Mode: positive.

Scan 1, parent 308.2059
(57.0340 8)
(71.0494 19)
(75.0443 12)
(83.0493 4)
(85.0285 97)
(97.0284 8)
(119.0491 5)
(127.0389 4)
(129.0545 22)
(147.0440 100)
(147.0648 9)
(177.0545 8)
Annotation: Assigned ions: 147.0440 C9H7O2+, 129.0545 C6H9O3+, 85.0285 C4H5O2+. Ion C14H30NO6+, likely [M+NH4]+ of C14H26O6; structure open. Elutes at 2.5 min.
Ranked candidates for C14H26O6 [M+NH4]+: 2-(hydroxymethyl)-6-oct-7-enoxyoxane-3,4,5-triol, C=CCCCCCCOC1OC(CO)C(O)C(O)C1O 0.07 | 1-Octen-3-yl glucoside, C=CC(CCCCC)OC1OC(CO)C(O)C(O)C1O 0.05 | CCCCCCCC(=O)OC1OC(C)C(O)C(O)C1O (in silico) 0.04 | not listed 0.84

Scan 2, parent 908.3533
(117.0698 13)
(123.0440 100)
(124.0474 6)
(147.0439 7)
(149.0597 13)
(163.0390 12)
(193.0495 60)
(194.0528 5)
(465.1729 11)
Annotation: Unassigned. Elutes at 2.6 min.

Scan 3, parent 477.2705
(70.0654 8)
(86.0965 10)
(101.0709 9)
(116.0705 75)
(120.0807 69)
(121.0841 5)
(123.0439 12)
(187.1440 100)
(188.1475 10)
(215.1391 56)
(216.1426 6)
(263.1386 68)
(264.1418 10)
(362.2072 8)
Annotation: Peaks explained: 263.1386 C14H19N2O3+, 187.1440 C9H19N2O2+, 120.0807 C8H10N+, 116.0705 C5H10NO2+. Ion C24H37N4O6+, likely [M+H]+ of C24H36N4O6; structure open. Class: Polypeptides. Elutes at 2.6 min.
Ranked candidates for C24H36N4O6 [M+H]+: CCC(C)C(NC(=O)C(N)C(C)O)C(=O)NC(Cc1ccccc1)C(=O)N1CCCC1C(=O)O (in silico) 0.19 | CC(C)CC(NC(=O)C(N)C(C)O)C(=O)NC(Cc1ccccc1)C(=O)N1CCCC1C(=O)O (in silico) 0.03 | not listed 0.78

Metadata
Organism or sample type: Mus musculus
Instrument: Q Exactive
Preparation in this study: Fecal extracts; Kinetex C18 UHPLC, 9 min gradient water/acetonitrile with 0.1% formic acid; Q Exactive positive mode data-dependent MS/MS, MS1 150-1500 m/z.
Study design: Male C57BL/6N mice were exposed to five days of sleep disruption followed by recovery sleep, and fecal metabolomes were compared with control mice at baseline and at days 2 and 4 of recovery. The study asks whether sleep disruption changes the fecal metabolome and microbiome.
Method: C18 UHPLC, Q Exactive, positive mode
Strain: C57BL/6N
Material: feces
Data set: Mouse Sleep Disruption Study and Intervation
